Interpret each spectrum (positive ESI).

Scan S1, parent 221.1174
91.0544: 0.160 [C7H7+ (loss of C6H10O3)]
105.0699: 0.301 [C8H9+ (loss of C5H8O3)]
107.0857: 0.168 [C8H11+ (loss of C5H6O3)]
109.0651: 0.180 [C7H9O+ (loss of C6H8O2)]
119.0856: 0.432 [C9H11+ (loss of C4H6O3)]
131.0856: 0.220 [C10H11+ (loss of C3H6O3)]
133.0650: 0.267 [C9H9O+ (loss of C4H8O2)]
133.1013: 0.424 [C10H13+ (loss of C3H4O3)]
135.0810: 0.155 [C9H11O+ (loss of C4H6O2)]
137.0599: 0.284 [C8H9O2+ (loss of C5H8O)]
147.0804: 0.391 [C10H11O+ (loss of C3H6O2)]
147.1167: 0.344 [C11H15+ (loss of C2H2O3)]
151.0752: 0.167 [C9H11O2+ (loss of C4H6O)]
151.1122: 0.150 [C10H15O+ (loss of C3H2O2)]
157.1015: 0.294 [C12H13+ (loss of CH2O2 + H2O)]
161.0595: 0.267 [C10H9O2+ (loss of C3H8O)]
161.0961: 1.000 [C11H13O+ (loss of C2H4O2)]
161.1330: 0.177
165.0552: 0.263 [C9H9O3+ (loss of C4H8)]
165.0917: 0.148 [C10H13O2+ (loss of C3H4O)]
175.0756: 0.387 [C11H11O2+ (loss of C2H6O)]
175.1118: 0.759 [C12H15O+ (loss of CH2O2)]
175.1483: 0.189
179.1068: 0.437 [C11H15O2+ (loss of C2H2O)]
193.1226: 0.185 [C12H17O2+ (loss of CO)]
203.0692: 0.257
203.1057: 0.600
221.1180: 0.965 [C13H17O3+ (precursor)]
Result: Ion formula C13H17O3+; adduct and structure open. Retention 0.5 min.

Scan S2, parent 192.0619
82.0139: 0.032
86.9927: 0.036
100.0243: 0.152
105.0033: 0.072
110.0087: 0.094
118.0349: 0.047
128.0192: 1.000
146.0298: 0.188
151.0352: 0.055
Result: Unknown. Retention 0.6 min.

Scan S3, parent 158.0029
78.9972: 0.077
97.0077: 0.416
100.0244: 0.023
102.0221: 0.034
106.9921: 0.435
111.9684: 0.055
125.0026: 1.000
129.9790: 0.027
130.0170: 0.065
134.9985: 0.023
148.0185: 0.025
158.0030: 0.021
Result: Not annotated. Retention 0.6 min.

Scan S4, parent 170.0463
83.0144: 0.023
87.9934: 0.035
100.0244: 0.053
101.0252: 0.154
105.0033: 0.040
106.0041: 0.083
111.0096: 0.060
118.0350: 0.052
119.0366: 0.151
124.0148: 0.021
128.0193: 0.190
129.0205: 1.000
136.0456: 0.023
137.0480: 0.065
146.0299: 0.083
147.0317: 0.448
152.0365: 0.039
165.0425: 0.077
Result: Unassigned. Retention 0.6 min.

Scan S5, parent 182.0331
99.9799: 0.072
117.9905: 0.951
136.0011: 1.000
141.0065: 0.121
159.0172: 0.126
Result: No confident match or formula. Retention 0.6 min.

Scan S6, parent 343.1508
80.9481: 0.016
138.0551: 0.014 [C7H8NO2+]
193.0972: 0.021 [C10H13N2O2+ (loss of C5H10O5)]
196.0608: 0.009 [C9H10NO4+ (loss of C6H13NO3)]
209.0915: 0.010 [C10H13N2O3+ (loss of C5H10O4)]
219.0761: 0.013
224.1157: 0.010
225.1229: 0.008 [C11H17N2O3+ (loss of C4H6O4)]
237.0877: 0.011 [C11H13N2O4+ (loss of C4H10O3)]
247.1081: 0.022 [C13H15N2O3+ (loss of C2H8O4)]
249.1237: 0.009 [C13H17N2O3+ (loss of C2H6O4)]
251.1029: 0.018 [C12H15N2O4+ (loss of C3H8O3)]
253.1188: 0.031 [C12H17N2O4+ (loss of C3H6O3)]
255.0978: 0.070 [C11H15N2O5+ (loss of C4H8O2)]
261.1274: 0.012
265.1179: 0.013 [C13H17N2O4+ (loss of C2H6O3)]
268.1050: 0.009
269.1134: 0.009 [C12H17N2O5+ (loss of C3H6O2)]
275.1025: 0.013 [C14H15N2O4+ (loss of CH8O3)]
282.1212: 0.070 [C13H18N2O5+•]
283.1293: 0.069 [C13H19N2O5+ (loss of C2H4O2)]
284.1367: 0.020 [C13H20N2O5+•]
297.1084: 0.110 [C13H17N2O6+ (loss of C2H6O)]
297.1447: 0.112 [C14H21N2O5+ (loss of CH2O2)]
310.1162: 0.077 [C14H18N2O6+•]
311.1245: 0.020 [C14H19N2O6+ (loss of CH4O)]
328.1270: 0.081 [C14H20N2O7+•]
343.1503: 1.000 [C15H23N2O7+ (precursor)]
Result: Likely formula C15H22N2O7 ([M+H]+, ion C15H23N2O7+). Class: Carboxylic acids and derivatives. Retention 0.7 min.

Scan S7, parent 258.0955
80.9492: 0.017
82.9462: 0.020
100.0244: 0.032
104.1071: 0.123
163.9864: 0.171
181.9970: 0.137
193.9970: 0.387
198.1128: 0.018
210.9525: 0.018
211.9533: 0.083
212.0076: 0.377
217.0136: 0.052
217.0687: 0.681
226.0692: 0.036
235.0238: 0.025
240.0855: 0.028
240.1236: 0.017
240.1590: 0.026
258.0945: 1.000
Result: Not annotated. Retention 0.7 min.

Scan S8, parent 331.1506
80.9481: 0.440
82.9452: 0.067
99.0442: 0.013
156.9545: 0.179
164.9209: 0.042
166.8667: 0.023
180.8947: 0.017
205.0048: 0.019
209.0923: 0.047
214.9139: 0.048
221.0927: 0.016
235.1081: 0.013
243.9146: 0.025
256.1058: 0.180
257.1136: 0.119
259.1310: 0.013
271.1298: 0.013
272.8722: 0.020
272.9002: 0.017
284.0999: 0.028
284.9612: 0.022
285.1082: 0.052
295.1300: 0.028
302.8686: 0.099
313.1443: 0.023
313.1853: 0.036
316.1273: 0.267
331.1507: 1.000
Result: No confident match or formula. Retention 0.7 min.

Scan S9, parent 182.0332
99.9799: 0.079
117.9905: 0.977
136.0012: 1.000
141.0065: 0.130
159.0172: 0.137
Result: Not annotated. Retention 0.7 min.

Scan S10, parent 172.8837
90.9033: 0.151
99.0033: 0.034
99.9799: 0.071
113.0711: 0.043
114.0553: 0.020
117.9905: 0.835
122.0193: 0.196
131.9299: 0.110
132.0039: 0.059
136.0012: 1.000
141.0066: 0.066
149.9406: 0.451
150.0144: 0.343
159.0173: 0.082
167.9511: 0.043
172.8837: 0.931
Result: Unassigned. Retention 0.7 min.

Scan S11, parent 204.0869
80.0498: 0.021
81.0337: 0.025
84.0446: 0.255 [C4H6NO+ (loss of C4H8O4)]
85.0286: 0.050 [C4H5O2+ (loss of C4H9NO3)]
96.0445: 0.120 [C5H6NO+ (loss of C3H8O4)]
97.0286: 0.073 [C5H5O2+ (loss of C3H9NO3)]
98.0602: 0.130 [C5H8NO+ (loss of C3H6O4)]
99.0441: 0.033
108.0444: 0.026
109.0285: 0.044 [C6H5O2+ (loss of C2H9NO3)]
114.0551: 0.030
126.0551: 0.553 [C6H8NO2+ (loss of C2H6O3)]
127.0391: 0.051 [C6H7O3+ (loss of C2H7NO2)]
138.0551: 1.000 [C7H8NO2+ (loss of CH6O3)]
144.0657: 0.402 [C6H10NO3+ (loss of C2H4O2)]
162.0763: 0.038
168.0657: 0.150 [C8H10NO3+ (loss of 2 H2O)]
186.0762: 0.108 [C8H12NO4+ (loss of H2O)]
204.0864: 0.087 [C8H14NO5+ (precursor)]
Result: Ion formula C8H14NO5+; adduct and structure open. May be an in-source fragment. Retention 0.9 min.

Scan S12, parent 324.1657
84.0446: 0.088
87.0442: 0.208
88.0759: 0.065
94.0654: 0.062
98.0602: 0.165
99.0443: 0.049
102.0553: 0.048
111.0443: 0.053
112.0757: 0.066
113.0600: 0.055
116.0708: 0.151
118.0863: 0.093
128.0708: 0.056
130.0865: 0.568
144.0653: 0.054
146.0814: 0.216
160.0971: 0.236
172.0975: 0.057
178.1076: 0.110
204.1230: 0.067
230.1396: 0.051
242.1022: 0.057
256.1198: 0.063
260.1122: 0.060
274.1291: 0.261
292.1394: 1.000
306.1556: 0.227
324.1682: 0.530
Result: Unknown. Retention 0.9 min.

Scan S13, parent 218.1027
75.0444: 0.021
83.0494: 0.022
84.0446: 0.152 [C4H6NO+ (loss of C5H10O4)]
85.0286: 0.090 [C4H5O2+ (loss of C5H11NO3)]
96.0445: 0.132 [C5H6NO+ (loss of C4H10O4)]
97.0285: 0.039
98.0602: 0.095 [C5H8NO+ (loss of C4H8O4)]
99.0442: 0.042 [C5H7O2+ (loss of C4H9NO3)]
109.0286: 0.026
111.0441: 0.044 [C6H7O2+ (loss of C3H9NO3)]
113.0598: 0.043 [C6H9O2+ (loss of C3H7NO3)]
114.0551: 0.028
126.0551: 0.248 [C6H8NO2+ (loss of C3H8O3)]
128.0707: 0.022
138.0551: 1.000 [C7H8NO2+ (loss of C2H8O3)]
140.0707: 0.081 [C7H10NO2+ (loss of C2H6O3)]
141.0547: 0.039
144.0657: 0.060 [C6H10NO3+ (loss of C3H6O2)]
158.0815: 0.064 [C7H12NO3+ (loss of C2H4O2)]
168.0657: 0.152 [C8H10NO3+ (loss of CH6O2)]
182.0814: 0.029
186.0762: 0.033
200.0925: 0.042 [C9H14NO4+ (loss of H2O)]
218.1027: 0.082 [C9H16NO5+ (precursor)]
Result: Ion formula C9H16NO5+; adduct and structure open. Retention 0.9 min.

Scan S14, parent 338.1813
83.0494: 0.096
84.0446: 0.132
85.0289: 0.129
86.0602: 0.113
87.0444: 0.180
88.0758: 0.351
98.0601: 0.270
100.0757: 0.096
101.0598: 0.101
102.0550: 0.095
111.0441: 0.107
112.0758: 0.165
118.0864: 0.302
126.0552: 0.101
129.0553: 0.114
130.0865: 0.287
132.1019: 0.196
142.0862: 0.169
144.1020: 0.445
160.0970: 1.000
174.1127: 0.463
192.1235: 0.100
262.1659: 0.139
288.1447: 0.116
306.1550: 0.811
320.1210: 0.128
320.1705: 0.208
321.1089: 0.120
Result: Unknown. Retention 0.9 min.

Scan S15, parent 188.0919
75.0444: 0.027
82.0654: 0.056 [C5H8N+ (loss of C3H6O4)]
83.0494: 0.189 [C5H7O+ (loss of C3H7NO3)]
84.0446: 1.000 [C4H6NO+ (loss of C4H8O3)]
85.0286: 0.253 [C4H5O2+ (loss of C4H9NO2)]
86.0602: 0.069 [C4H8NO+ (loss of C4H6O3)]
87.0442: 0.064 [C4H7O2+ (loss of C4H7NO2)]
96.0445: 0.050 [C5H6NO+ (loss of C3H8O3)]
97.0285: 0.060 [C5H5O2+ (loss of C3H9NO2)]
98.0601: 0.031
99.0442: 0.022
100.0758: 0.031
105.0548: 0.030
110.0602: 0.116 [C6H8NO+ (loss of C2H6O3)]
111.0442: 0.282 [C6H7O2+ (loss of C2H7NO2)]
114.0551: 0.046 [C5H8NO2+ (loss of C3H6O2)]
126.0551: 0.236 [C6H8NO2+ (loss of C2H6O2)]
128.0707: 0.439 [C6H10NO2+ (loss of C2H4O2)]
129.0547: 0.115 [C6H9O3+ (loss of C2H5NO)]
138.0550: 0.035
142.0864: 0.024
146.0813: 0.091 [C6H12NO3+ (loss of C2H2O)]
152.0708: 0.045 [C8H10NO2+ (loss of 2 H2O)]
156.0655: 0.025
170.0813: 0.209 [C8H12NO3+ (loss of H2O)]
188.0919: 0.312 [C8H14NO4+ (precursor)]
Result: Ion formula C8H14NO4+; adduct and structure open. Class: Organooxygen compounds. May be an in-source fragment. Retention 1.1 min.

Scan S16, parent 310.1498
83.0494: 0.024
85.0286: 0.029
87.0442: 0.048 [C4H7O2+]
98.0601: 0.082 [C5H8NO+]
103.0391: 0.250 [C4H7O3+]
110.0604: 0.021
116.0707: 0.092 [C5H10NO2+ (loss of C7H14O6)]
126.0552: 0.023
130.0864: 0.199 [C6H12NO2+ (loss of C6H12O6)]
136.0759: 0.023
144.0658: 0.184 [C6H10NO3+ (loss of C6H14O5)]
148.0970: 0.355 [C6H14NO3+ (loss of C6H10O5)]
158.0814: 1.000 [C7H12NO3+ (loss of C5H12O5)]
186.0761: 0.025
218.1027: 0.523 [C9H16NO5+ (loss of C3H8O3)]
220.0972: 0.023
246.0769: 0.025
247.1080: 0.021
251.1047: 0.025
260.1127: 0.031
264.0879: 0.029
265.1188: 0.032
274.0725: 0.025
278.1245: 0.096 [C11H20NO7+ (loss of CH4O)]
292.0855: 0.035
292.1260: 0.066
292.1580: 0.031
293.1147: 0.068
Result: Likely formula C12H23NO8 ([M+H]+, ion C12H24NO8+). Retention 1.1 min.
Ranked candidates for C12H23NO8 [M+H]+: COC1OC(CC2(CO)NCC(O)C2O)C(O)C(O)C1O: 0.07 | COC1OC(CN2CC(O)C(O)C2CO)C(O)C(O)C1O: 0.05 | something else: 0.88

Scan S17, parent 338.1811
84.0447: 0.130 [C4H6NO+]
85.0285: 0.137 [C4H5O2+]
87.0442: 0.153 [C4H7O2+]
88.0760: 0.183 [C4H10NO+]
98.0602: 0.269 [C5H8NO+]
102.0551: 0.116 [C4H8NO2+]
110.0604: 0.105 [C6H8NO+]
112.0757: 0.125 [C6H10NO+]
118.0865: 0.256 [C5H12NO2+]
121.0286: 0.118 [C7H5O2+]
124.0757: 0.093 [C7H10NO+]
128.0707: 0.097 [C6H10NO2+]
130.0865: 0.417 [C6H12NO2+]
138.0552: 0.111 [C7H8NO2+]
142.0862: 0.208 [C7H12NO2+ (loss of C7H16O6)]
144.1021: 0.247 [C7H14NO2+ (loss of C7H14O6)]
146.0813: 0.137 [C6H12NO3+ (loss of C8H16O5)]
160.0971: 1.000 [C7H14NO3+ (loss of C7H14O5)]
174.1128: 0.263 [C8H16NO3+ (loss of C6H12O5)]
178.1078: 0.094 [C7H16NO4+ (loss of C7H12O4)]
181.0493: 0.145 [C9H9O4+ (loss of C5H19NO4)]
288.1087: 0.094
288.1452: 0.188 [C13H22NO6+ (loss of CH6O2)]
306.1552: 0.790 [C13H24NO7+ (loss of CH4O)]
320.0784: 0.133
320.1225: 0.254
320.1695: 0.188 [C14H26NO7+ (loss of H2O)]
321.1097: 0.147
Result: Ion formula C14H28NO8+; adduct and structure open. Class: Organooxygen compounds. Retention 1.1 min.

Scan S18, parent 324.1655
84.0446: 0.239 [C4H6NO+]
85.0286: 0.113 [C4H5O2+]
87.0441: 0.195 [C4H7O2+]
94.0652: 0.101 [C6H8N+]
95.0493: 0.089 [C6H7O+]
97.0286: 0.078 [C5H5O2+]
98.0601: 0.209 [C5H8NO+]
99.0441: 0.083 [C5H7O2+]
110.0602: 0.091 [C6H8NO+]
111.0444: 0.097 [C6H7O2+]
113.0599: 0.079 [C6H9O2+]
116.0708: 0.265 [C5H10NO2+]
127.0393: 0.080 [C6H7O3+ (loss of C7H19NO5)]
128.0709: 0.112 [C6H10NO2+ (loss of C7H16O6)]
130.0865: 0.562 [C6H12NO2+ (loss of C7H14O6)]
146.0813: 0.451 [C6H12NO3+ (loss of C7H14O5)]
158.0814: 0.075 [C7H12NO3+ (loss of C6H14O5)]
162.0764: 0.139 [C6H12NO4+ (loss of C7H14O4)]
190.1078: 0.077 [C8H16NO4+ (loss of C5H10O4)]
256.1184: 0.093 [C12H18NO5+ (loss of CH8O3)]
260.1127: 0.073 [C11H18NO6+ (loss of C2H8O2)]
274.1295: 0.247 [C12H20NO6+ (loss of CH6O2)]
288.0888: 0.074
292.1395: 1.000 [C12H22NO7+ (loss of CH4O)]
306.1035: 0.220
306.1423: 0.141
307.0930: 0.129
307.1295: 0.130
Result: Likely formula C13H25NO8 ([M+H]+, ion C13H26NO8+). Class: Organooxygen compounds. Retention 1.1 min.

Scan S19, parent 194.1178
79.0545: 0.027 [C6H7+ (loss of C5H9NO2)]
80.0498: 0.014 [C5H6N+ (loss of C6H10O2)]
81.0701: 0.018 [C6H9+ (loss of C5H7NO2)]
105.0700: 0.016 [C8H9+ (loss of C3H7NO2)]
106.0653: 0.075 [C7H8N+ (loss of C4H8O2)]
107.0492: 0.026 [C7H7O+ (loss of C4H9NO)]
107.0856: 0.015 [C8H11+ (loss of C3H5NO2)]
108.0448: 0.014 [C6H6NO+ (loss of C5H10O)]
108.0809: 0.108 [C7H10N+ (loss of C4H6O2)]
122.0966: 0.071 [C8H12N+ (loss of C3H4O2)]
124.1121: 0.018 [C8H14N+ (loss of C3H2O2)]
127.0394: 0.020
131.0856: 0.012 [C10H11+ (loss of CH5NO2)]
132.0810: 0.021 [C9H10N+ (loss of C2H6O2)]
133.0649: 0.054 [C9H9O+ (loss of C2H7NO)]
135.0442: 0.065 [C8H7O2+ (loss of C3H9N)]
141.9707: 0.013
142.9782: 0.012
148.0754: 0.013 [C9H10NO+ (loss of C2H6O)]
148.1119: 0.025 [C10H14N+ (loss of CH2O2)]
150.0916: 0.262 [C9H12NO+ (loss of C2H4O)]
151.0758: 0.014 [C9H11O2+ (loss of C2H5N)]
166.0859: 0.012 [C9H12NO2+ (loss of C2H4)]
166.1229: 0.050 [C10H16NO+ (loss of CO)]
170.9734: 0.028
176.0704: 0.022
176.1070: 0.059 [C11H14NO+ (loss of H2O)]
194.1178: 1.000 [C11H16NO2+ (precursor)]
Result: Ion formula C11H16NO2+; adduct and structure open. Retention 1.2 min.

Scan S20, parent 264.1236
83.0494: 0.066 [C5H7O+ (loss of C9H11NO3)]
84.0447: 0.046 [C4H6NO+ (loss of C10H12O3)]
85.0286: 0.062 [C4H5O2+ (loss of C10H13NO2)]
86.0603: 0.029 [C4H8NO+ (loss of C10H10O3)]
104.0707: 0.091 [C4H10NO2+ (loss of C10H8O2)]
110.0602: 0.033 [C6H8NO+ (loss of C8H10O3)]
111.0442: 0.099 [C6H7O2+ (loss of C8H11NO2)]
112.0757: 0.015 [C6H10NO+ (loss of C8H8O3)]
126.0552: 0.073 [C6H8NO2+ (loss of C8H10O2)]
128.0708: 0.070 [C6H10NO2+ (loss of C8H8O2)]
129.0548: 0.063 [C6H9O3+ (loss of C8H9NO)]
130.0866: 0.014 [C6H12NO2+ (loss of C8H6O2)]
140.0706: 0.019 [C7H10NO2+ (loss of C7H8O2)]
144.0658: 0.155 [C6H10NO3+ (loss of C8H8O)]
146.0814: 0.040 [C6H12NO3+ (loss of C8H6O)]
154.0504: 0.015 [C7H8NO3+ (loss of C7H10O)]
154.0866: 0.016 [C8H12NO2+ (loss of C6H6O2)]
190.0709: 0.023
196.0971: 0.032 [C10H14NO3+ (loss of C4H4O)]
204.1013: 0.020 [C12H14NO2+ (loss of C2H4O2)]
214.1077: 0.062 [C10H16NO4+ (loss of C4H2)]
218.1182: 0.040 [C13H16NO2+ (loss of CH2O2)]
220.1323: 0.019
232.1183: 0.136
246.0759: 0.014
246.1129: 0.064 [C14H16NO3+ (loss of H2O)]
246.1525: 0.027
264.1241: 1.000 [C14H18NO4+ (precursor)]
Result: Ion formula C14H18NO4+; adduct and structure open. Retention 1.2 min.

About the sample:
Source given for the study: environmental samples
MS platform: Q Exactive
Material: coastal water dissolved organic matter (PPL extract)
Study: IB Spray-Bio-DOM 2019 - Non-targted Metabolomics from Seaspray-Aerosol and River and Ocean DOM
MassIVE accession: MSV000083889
